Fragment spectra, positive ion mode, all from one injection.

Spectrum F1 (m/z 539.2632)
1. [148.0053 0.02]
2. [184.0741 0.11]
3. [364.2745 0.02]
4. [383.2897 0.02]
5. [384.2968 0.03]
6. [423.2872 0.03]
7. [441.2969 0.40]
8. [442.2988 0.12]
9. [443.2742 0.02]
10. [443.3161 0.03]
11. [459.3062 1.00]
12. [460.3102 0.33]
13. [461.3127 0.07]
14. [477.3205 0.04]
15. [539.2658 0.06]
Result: Ion C26H44NaO8S+, likely [M+Na]+ of C26H44O8S; structure open. Class: Steroids and steroid derivatives. (p = 0.97). Retention 4.8 min.
Peaks: 441.2969: C26H42NaO4+ loss of H2O4S; 459.3062: C26H44NaO5+ loss of SO3; 539.2658: C26H44NaO8S+ (precursor)

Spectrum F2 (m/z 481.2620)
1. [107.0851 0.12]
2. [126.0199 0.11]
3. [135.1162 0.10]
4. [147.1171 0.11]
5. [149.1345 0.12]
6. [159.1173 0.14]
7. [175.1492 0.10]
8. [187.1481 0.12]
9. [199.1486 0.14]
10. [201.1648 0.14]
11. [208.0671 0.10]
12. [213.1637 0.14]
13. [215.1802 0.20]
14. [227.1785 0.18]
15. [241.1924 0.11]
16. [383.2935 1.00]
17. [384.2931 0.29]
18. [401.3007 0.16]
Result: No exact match. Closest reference: CARP toxin, CC(CCCC(CO)COS(=O)(=O)O)C1CCC2C3C(O)CC4CC(O)CCC4(C)C3CC(O)C12C ([M+H-2H2O]+ 497.2931), shifted by -16.0313 (-CH4). Ion formula C26H41O6S+. The link is tentative. Retention 4.8 min.
Peaks: 107.0851: C8H11+; 135.1162: C10H15+; 147.1171: C11H15+; 159.1173: C12H15+; 187.1481: C14H19+; 199.1486: C15H19+; 201.1648: C15H21+; 213.1637: C16H21+; 215.1802: C16H23+; 227.1785: C17H23+; 383.2935: C26H39O2+ loss of H2O4S

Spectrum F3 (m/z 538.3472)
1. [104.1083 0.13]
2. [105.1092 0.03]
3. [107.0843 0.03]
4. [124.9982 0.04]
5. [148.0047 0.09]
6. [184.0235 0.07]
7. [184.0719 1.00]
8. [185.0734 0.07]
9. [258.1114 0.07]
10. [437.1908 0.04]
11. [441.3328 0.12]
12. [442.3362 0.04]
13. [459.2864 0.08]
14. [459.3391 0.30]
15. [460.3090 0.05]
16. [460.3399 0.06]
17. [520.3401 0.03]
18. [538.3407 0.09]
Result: Composition C26H53NO8P+; not identified further. Class: Glycerophospholipids. (p = 0.99). Retention 5.4 min.
Peaks: 184.0235: C7H6NO5+; 441.3328: C22H50O6P+ loss of C4H3NO2; 459.2864: C24H44O6P+ loss of C2H9NO2

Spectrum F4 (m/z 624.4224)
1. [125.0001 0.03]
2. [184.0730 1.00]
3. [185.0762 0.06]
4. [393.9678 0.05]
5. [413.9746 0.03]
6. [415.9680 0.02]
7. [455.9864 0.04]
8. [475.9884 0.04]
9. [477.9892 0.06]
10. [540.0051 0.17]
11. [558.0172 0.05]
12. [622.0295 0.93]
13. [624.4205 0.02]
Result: No annotation. Retention 6.2 min.

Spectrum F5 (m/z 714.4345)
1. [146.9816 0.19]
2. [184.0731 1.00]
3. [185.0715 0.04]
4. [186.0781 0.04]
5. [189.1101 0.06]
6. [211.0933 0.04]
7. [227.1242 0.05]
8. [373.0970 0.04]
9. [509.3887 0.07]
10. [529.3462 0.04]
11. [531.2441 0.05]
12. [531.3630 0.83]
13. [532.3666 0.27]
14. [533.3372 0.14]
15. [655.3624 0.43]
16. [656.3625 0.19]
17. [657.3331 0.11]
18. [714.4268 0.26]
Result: Composition C35H66NNaO10P+; not identified further. Class: Glycerophospholipids. (p = 0.97). Retention 6.5 min.
Peaks: 146.9816: C2H5NaO4P+; 211.0933: C9H16NaO4+; 227.1242: C10H20NaO4+; 533.3372: C29H51NaO5P+; 656.3625: C32H58NaO10P+•; 714.4268: C35H66NNaO10P+ (precursor)

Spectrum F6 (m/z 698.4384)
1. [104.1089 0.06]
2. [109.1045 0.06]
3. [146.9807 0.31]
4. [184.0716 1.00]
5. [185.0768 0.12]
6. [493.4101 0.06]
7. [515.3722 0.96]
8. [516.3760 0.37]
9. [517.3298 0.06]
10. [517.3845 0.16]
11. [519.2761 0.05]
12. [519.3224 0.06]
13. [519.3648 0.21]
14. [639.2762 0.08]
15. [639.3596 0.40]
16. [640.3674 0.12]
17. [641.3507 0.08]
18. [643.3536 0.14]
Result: Composition C35H66NNaO9P+; not identified further. Class: Glycerophospholipids. (p = 0.93). Retention 6.8 min.
Peaks: 146.9807: C2H5NaO4P+; 517.3845: C30H54NaO5+; 519.3224: C28H49NaO5P+; 639.3596: C32H57NaO9P+ loss of C3H9N; 640.3674: C32H58NaO9P+•

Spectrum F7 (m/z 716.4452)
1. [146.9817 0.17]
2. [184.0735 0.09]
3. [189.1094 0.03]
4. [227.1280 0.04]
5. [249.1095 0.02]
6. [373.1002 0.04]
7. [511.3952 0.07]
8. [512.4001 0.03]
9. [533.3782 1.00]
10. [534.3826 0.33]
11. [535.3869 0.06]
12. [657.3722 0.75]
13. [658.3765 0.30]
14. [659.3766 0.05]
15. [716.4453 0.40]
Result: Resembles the [M+Na]+ spectrum of PC 21:1;O2 (m/z 632.3534); the precursor differs by +C6H12. Ion C35H68NNaO10P+, neutral C35H68NO10P. Likely change: C6H12 more (longer chain). Treat the relationship as a lead only. Retention 6.9 min.
Peaks: 146.9817: C2H5NaO4P+; 657.3722: C32H59NaO10P+ loss of C3H9N; 716.4453: C35H68NNaO10P+ (precursor)

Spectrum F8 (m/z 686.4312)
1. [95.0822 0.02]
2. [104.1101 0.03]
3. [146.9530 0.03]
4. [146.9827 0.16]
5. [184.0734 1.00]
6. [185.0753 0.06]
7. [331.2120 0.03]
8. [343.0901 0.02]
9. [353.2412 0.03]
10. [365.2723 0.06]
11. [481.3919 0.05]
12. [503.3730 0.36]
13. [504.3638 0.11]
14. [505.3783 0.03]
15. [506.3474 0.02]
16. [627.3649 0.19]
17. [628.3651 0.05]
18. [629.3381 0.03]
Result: Composition C34H66NNaO9P+; not identified further. Class: Glycerophospholipids. (p = 0.97). Retention 7.1 min.
Peaks: 504.3638: C28H51NNaO5+; 627.3649: C31H57NaO9P+ loss of C3H9N

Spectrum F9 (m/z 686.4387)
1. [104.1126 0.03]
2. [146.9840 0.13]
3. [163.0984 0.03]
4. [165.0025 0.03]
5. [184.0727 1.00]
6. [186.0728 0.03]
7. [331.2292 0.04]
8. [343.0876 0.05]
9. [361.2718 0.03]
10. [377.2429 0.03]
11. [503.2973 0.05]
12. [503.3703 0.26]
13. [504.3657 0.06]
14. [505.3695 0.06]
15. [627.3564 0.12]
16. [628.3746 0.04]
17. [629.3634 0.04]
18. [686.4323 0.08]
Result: Composition C34H66NNaO9P+; not identified further. Class: Glycerophospholipids. (p = 0.97). Retention 7.1 min.
Peaks: 146.9840: C4H4O4P+; 504.3657: C28H51NNaO5+; 686.4323: C34H66NNaO9P+ (precursor)

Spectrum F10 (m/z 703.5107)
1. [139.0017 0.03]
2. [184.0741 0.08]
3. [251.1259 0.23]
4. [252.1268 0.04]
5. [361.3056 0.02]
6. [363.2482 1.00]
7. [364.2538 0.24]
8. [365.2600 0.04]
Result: Composition C40H72NaO8+; not identified further. (p = 0.99). Retention 7.9 min.
Peaks: 251.1259: C12H20NaO4+; 363.2482: C20H36NaO4+

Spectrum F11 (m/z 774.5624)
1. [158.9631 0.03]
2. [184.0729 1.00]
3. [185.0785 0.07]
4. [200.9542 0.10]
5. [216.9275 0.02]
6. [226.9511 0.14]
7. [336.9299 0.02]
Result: Composition C42H81NO9P+; not identified further. Class: Glycerophospholipids. (p = 0.93). Retention 9.2 min.

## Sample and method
Source given for the study: animalia
Instrument: maXis
Preparation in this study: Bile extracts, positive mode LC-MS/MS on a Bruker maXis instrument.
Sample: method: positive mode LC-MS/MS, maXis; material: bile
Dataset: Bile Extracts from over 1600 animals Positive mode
